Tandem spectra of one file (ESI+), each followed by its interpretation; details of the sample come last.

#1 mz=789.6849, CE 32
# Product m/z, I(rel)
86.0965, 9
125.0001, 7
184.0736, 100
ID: SM 40:0;O2, C45H93N2O6P, [M+H]+; sphingomyelin by its class-specific fragments. Retention time: 17.0 min.
Peak formulas, by exact mass: m/z 86.0965 C5H12N+; m/z 125.0001 C2H6O4P+; m/z 184.0736 C5H15NO4P+

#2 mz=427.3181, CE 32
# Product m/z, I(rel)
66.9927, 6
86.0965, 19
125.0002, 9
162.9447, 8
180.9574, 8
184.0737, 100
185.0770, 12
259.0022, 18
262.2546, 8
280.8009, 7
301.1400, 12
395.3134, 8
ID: Not annotated. Retention time: 16.9 min.

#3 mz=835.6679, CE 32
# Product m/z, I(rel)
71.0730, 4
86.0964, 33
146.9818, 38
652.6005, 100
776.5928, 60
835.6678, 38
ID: Lipid SM 42:2;O2 (C47H93N2O6P, [M+Na]+); chains and positions are not fixed. Estimated probability 0.96. Retention time: 16.9 min.
Peak formulas, by exact mass: m/z 86.0964 C5H12N+; m/z 146.9818 C2H5NaO4P+; m/z 652.6005 C42H79NNaO2+; m/z 776.5928 C44H84NNaO6P+ loss of C3H9N; m/z 835.6678 C47H93N2NaO6P+ precursor

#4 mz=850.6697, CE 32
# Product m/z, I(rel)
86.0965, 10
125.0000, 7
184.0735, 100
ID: Lipid: PC O-42:5 (C50H92NO7P, [M+H]+). Only the total of carbons and double bonds is known. Retention time: 17.0 min.
Peak formulas, by exact mass: m/z 86.0965 C5H12N+; m/z 125.0000 C2H6O4P+; m/z 184.0735 C5H15NO4P+

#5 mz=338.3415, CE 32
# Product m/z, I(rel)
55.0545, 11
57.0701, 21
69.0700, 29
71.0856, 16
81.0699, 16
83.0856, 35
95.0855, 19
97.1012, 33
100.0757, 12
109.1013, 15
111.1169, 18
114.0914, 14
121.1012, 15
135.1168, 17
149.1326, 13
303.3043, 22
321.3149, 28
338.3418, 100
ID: Ion formula C22H44NO+; adduct and structure open. May be an in-source fragment. Estimated probability 1.00. Retention time: 17.1 min.
Peak formulas, by exact mass: m/z 55.0545 C4H7+; m/z 57.0701 C4H9+; m/z 69.0700 C5H9+; m/z 71.0856 C5H11+; m/z 81.0699 C6H9+; m/z 83.0856 C6H11+; m/z 95.0855 C7H11+; m/z 97.1012 C7H13+; m/z 100.0757 C5H10NO+; m/z 109.1013 C8H13+; m/z 111.1169 C8H15+; m/z 114.0914 C6H12NO+; m/z 121.1012 C9H13+; m/z 135.1168 C10H15+; m/z 149.1326 C11H17+; m/z 303.3043 C22H39+ loss of H2O + NH3; m/z 321.3149 C22H41O+ loss of NH3; m/z 338.3418 C22H44NO+ precursor

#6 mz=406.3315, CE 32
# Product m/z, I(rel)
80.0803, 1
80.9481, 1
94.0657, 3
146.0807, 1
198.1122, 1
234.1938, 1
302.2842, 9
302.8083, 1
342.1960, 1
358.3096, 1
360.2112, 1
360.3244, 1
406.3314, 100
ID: Ion formula C25H44NO3+; adduct and structure open. Estimated probability 0.95. Retention time: 16.8 min.
Peak formulas, by exact mass: m/z 94.0657 C6H8N+; m/z 146.0807 C6H12NO3+; m/z 198.1122 C10H16NO3+; m/z 302.2842 C21H36N+; m/z 358.3096 C24H40NO+ loss of CH4O2; m/z 406.3314 C25H44NO3+ precursor

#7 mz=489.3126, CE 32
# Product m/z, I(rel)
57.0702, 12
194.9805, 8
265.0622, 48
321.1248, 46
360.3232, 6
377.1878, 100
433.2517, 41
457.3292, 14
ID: C29H46O4P+; most likely C29H45O4P as [M+H]+. No structure assigned. Likely class: Organic phosphoric acids and derivatives. Estimated probability 0.94. Retention time: 17.1 min.
Ranked candidates for C29H45O4P [M+H]+: bis(2,4-ditert-butylphenyl) methyl phosphate, COP(=O)(Oc1ccc(C(C)(C)C)cc1C(C)(C)C)Oc1ccc(C(C)(C)C)cc1C(C)(C)C 0.30; Cc1cc(C(C)(C)C)c(OP(=O)(O)Oc2ccc(C(C)(C)C)cc2C(C)(C)C)c(C(C)(C)C)c1 (in silico) 0.08; other 0.62
Peak formulas, by exact mass: m/z 57.0702 C4H9+; m/z 265.0622 C13H14O4P+; m/z 321.1248 C17H22O4P+; m/z 377.1878 C21H30O4P+; m/z 433.2517 C25H38O4P+ loss of C4H8

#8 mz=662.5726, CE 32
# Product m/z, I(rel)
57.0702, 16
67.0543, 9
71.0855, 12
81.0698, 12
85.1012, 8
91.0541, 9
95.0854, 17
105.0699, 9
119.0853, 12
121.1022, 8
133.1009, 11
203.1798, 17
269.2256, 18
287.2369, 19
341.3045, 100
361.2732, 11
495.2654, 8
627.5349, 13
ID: DG 18:0_20:4, C41H72O5, [M+NH4]+; diacylglycerol by its class-specific fragments. Retention time: 17.1 min.
Peak formulas, by exact mass: m/z 57.0702 C4H9+; m/z 67.0543 C5H7+; m/z 71.0855 C5H11+; m/z 81.0698 C6H9+; m/z 85.1012 C6H13+; m/z 91.0541 C7H7+; m/z 95.0854 C7H11+; m/z 105.0699 C8H9+; m/z 119.0853 C9H11+; m/z 121.1022 C9H13+; m/z 133.1009 C10H13+; m/z 203.1798 C15H23+; m/z 269.2256 C20H29+; m/z 287.2369 C20H31O+; m/z 341.3045 C21H41O3+; m/z 361.2732 C23H37O3+; m/z 627.5349 C41H71O4+ loss of H2O + NH3

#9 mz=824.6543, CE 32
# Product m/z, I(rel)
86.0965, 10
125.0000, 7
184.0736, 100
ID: Lipid: PC O-40:4 (C48H90NO7P, [M+H]+). Retention time: 16.7 min.
Peak formulas, by exact mass: m/z 86.0965 C5H12N+; m/z 125.0000 C2H6O4P+; m/z 184.0736 C5H15NO4P+

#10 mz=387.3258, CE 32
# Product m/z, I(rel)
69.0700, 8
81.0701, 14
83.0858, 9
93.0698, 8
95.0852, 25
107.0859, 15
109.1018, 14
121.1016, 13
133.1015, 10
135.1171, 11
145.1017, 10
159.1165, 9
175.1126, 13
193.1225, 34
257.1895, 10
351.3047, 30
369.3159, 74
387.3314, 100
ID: No annotation. Retention time: 16.8 min.

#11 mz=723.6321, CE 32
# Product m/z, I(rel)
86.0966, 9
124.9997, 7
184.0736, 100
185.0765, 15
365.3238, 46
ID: Unassigned. Retention time: 16.7 min.

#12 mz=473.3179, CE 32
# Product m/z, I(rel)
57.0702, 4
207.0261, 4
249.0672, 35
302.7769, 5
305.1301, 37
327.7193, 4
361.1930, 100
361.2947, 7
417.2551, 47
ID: C29H46O3P+; most likely C29H45O3P as [M+H]+. No structure assigned. Estimated probability 0.91. Retention time: 17.0 min.
Ranked candidates for C29H45O3P [M+H]+: CC(C)(C)c1ccc(OP(C)(=O)Oc2ccc(C(C)(C)C)cc2C(C)(C)C)c(C(C)(C)C)c1 0.25; bis(2,4-ditert-butylphenyl) methyl phosphite, COP(Oc1ccc(C(C)(C)C)cc1C(C)(C)C)Oc1ccc(C(C)(C)C)cc1C(C)(C)C 0.14; Cc1cc(C(C)(C)C)c(OP(O)Oc2ccc(C(C)(C)C)cc2C(C)(C)C)c(C(C)(C)C)c1 0.11; other 0.50
Peak formulas, by exact mass: m/z 57.0702 C4H9+; m/z 249.0672 C13H14O3P+; m/z 305.1301 C17H22O3P+; m/z 361.1930 C21H30O3P+; m/z 417.2551 C25H38O3P+ loss of C4H8

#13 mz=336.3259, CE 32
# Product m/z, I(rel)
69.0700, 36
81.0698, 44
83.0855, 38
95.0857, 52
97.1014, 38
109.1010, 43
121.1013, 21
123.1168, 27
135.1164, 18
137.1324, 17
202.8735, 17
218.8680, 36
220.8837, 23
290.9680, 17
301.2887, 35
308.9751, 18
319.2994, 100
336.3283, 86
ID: C22H42NO+; most likely C22H41NO as [M+H]+. No structure assigned. Estimated probability 0.91. Retention time: 16.8 min.
Peak formulas, by exact mass: m/z 69.0700 C5H9+; m/z 81.0698 C6H9+; m/z 83.0855 C6H11+; m/z 95.0857 C7H11+; m/z 97.1014 C7H13+; m/z 109.1010 C8H13+; m/z 121.1013 C9H13+; m/z 123.1168 C9H15+; m/z 135.1164 C10H15+; m/z 137.1324 C10H17+; m/z 301.2887 C22H37+ loss of H2O + NH3; m/z 319.2994 C22H39O+ loss of NH3; m/z 336.3283 C22H42NO+ precursor

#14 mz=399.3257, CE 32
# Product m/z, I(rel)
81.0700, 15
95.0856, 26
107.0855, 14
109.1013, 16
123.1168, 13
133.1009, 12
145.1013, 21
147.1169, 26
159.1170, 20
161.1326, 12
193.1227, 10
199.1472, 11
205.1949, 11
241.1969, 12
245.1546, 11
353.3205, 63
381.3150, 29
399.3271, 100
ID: Ion formula C27H43O2+; adduct and structure open. Estimated probability 1.00. Retention time: 16.8 min.
Peak formulas, by exact mass: m/z 81.0700 C6H9+; m/z 95.0856 C7H11+; m/z 107.0855 C8H11+; m/z 109.1013 C8H13+; m/z 123.1168 C9H15+; m/z 133.1009 C10H13+; m/z 145.1013 C11H13+; m/z 147.1169 C11H15+; m/z 159.1170 C12H15+; m/z 161.1326 C12H17+; m/z 193.1227 C12H17O2+; m/z 205.1949 C15H25+; m/z 245.1546 C16H21O2+; m/z 353.3205 C26H41+ loss of CH2O2; m/z 381.3150 C27H41O+ loss of H2O; m/z 399.3271 C27H43O2+ precursor

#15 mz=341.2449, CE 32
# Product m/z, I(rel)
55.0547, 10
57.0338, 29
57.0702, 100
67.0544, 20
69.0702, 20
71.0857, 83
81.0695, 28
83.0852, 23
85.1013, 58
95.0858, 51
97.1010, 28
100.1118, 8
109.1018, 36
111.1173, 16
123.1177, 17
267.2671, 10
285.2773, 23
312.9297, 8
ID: Ion formula C21H34NaO2+; adduct and structure open. Another ion of the same compound would help confirm this. Estimated probability 0.92. Retention time: 16.9 min.
Peak formulas, by exact mass: m/z 55.0547 C4H7+; m/z 57.0338 C3H5O+; m/z 57.0702 C4H9+; m/z 67.0544 C5H7+; m/z 69.0702 C5H9+; m/z 71.0857 C5H11+; m/z 81.0695 C6H9+; m/z 83.0852 C6H11+; m/z 85.1013 C6H13+; m/z 95.0858 C7H11+; m/z 97.1010 C7H13+; m/z 109.1018 C8H13+; m/z 111.1173 C8H15+; m/z 123.1177 C9H15+

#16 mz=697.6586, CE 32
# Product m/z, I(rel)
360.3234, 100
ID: Ion formula C44H86N2NaO2+; adduct and structure open. Another ion of the same compound would help confirm this. Estimated probability 0.97. Retention time: 17.1 min.
Peak formulas, by exact mass: m/z 360.3234 C22H43NNaO+

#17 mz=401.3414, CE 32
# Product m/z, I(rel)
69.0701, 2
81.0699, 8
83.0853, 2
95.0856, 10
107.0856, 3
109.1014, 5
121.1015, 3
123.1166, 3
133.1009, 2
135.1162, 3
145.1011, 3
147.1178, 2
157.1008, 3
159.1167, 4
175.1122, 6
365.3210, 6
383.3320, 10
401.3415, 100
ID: Neutral formula C27H44O2 ([M+H]+); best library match 7-Oxocholesterol, SMILES CC(C)CCCC(C)C1CCC2C3C(=O)C=C4CC(O)CCC4(C)C3CCC12C. Retention time: 17.1 min.
Peak formulas, by exact mass: m/z 69.0701 C5H9+; m/z 81.0699 C6H9+; m/z 83.0853 C6H11+; m/z 95.0856 C7H11+; m/z 107.0856 C8H11+; m/z 109.1014 C8H13+; m/z 121.1015 C9H13+; m/z 123.1166 C9H15+; m/z 133.1009 C10H13+; m/z 135.1162 C10H15+; m/z 145.1011 C11H13+; m/z 147.1178 C11H15+; m/z 157.1008 C12H13+; m/z 159.1167 C12H15+; m/z 175.1122 C12H15O+; m/z 365.3210 C27H41+ loss of 2 H2O; m/z 383.3320 C27H43O+ loss of H2O; m/z 401.3415 C27H45O2+ precursor

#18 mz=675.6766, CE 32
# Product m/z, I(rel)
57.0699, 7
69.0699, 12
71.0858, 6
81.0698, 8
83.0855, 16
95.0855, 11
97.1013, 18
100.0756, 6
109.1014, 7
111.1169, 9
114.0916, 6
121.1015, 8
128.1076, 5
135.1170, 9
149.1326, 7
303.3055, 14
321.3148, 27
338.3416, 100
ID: Ion formula C44H87N2O2+; adduct and structure open. Likely class: Fatty Acyls. Estimated probability 0.99. Retention time: 17.1 min.
Peak formulas, by exact mass: m/z 57.0699 C4H9+; m/z 69.0699 C5H9+; m/z 71.0858 C5H11+; m/z 81.0698 C6H9+; m/z 83.0855 C6H11+; m/z 95.0855 C7H11+; m/z 97.1013 C7H13+; m/z 100.0756 C5H10NO+; m/z 109.1014 C8H13+; m/z 111.1169 C8H15+; m/z 114.0916 C6H12NO+; m/z 121.1015 C9H13+; m/z 128.1076 C7H14NO+; m/z 135.1170 C10H15+; m/z 149.1326 C11H17+; m/z 303.3055 C22H39+; m/z 321.3148 C22H41O+; m/z 338.3416 C22H44NO+

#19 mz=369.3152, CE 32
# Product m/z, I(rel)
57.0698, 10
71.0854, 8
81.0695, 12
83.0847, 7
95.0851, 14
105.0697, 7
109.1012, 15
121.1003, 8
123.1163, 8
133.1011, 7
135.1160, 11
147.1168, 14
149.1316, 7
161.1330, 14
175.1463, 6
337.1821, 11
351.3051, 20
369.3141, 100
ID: Ion formula C26H41O+; adduct and structure open. Estimated probability 1.00. Retention time: 16.9 min.
Peak formulas, by exact mass: m/z 57.0698 C4H9+; m/z 71.0854 C5H11+; m/z 81.0695 C6H9+; m/z 83.0847 C6H11+; m/z 95.0851 C7H11+; m/z 105.0697 C8H9+; m/z 109.1012 C8H13+; m/z 121.1003 C9H13+; m/z 123.1163 C9H15+; m/z 133.1011 C10H13+; m/z 135.1160 C10H15+; m/z 147.1168 C11H15+; m/z 149.1316 C11H17+; m/z 161.1330 C12H17+; m/z 351.3051 C26H39+ loss of H2O; m/z 369.3141 C26H41O+ precursor

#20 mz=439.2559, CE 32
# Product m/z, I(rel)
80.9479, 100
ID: Unassigned. Retention time: 16.7 min.

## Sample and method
MS platform: Thermo Q Exactive HF-X Orbitrap
Run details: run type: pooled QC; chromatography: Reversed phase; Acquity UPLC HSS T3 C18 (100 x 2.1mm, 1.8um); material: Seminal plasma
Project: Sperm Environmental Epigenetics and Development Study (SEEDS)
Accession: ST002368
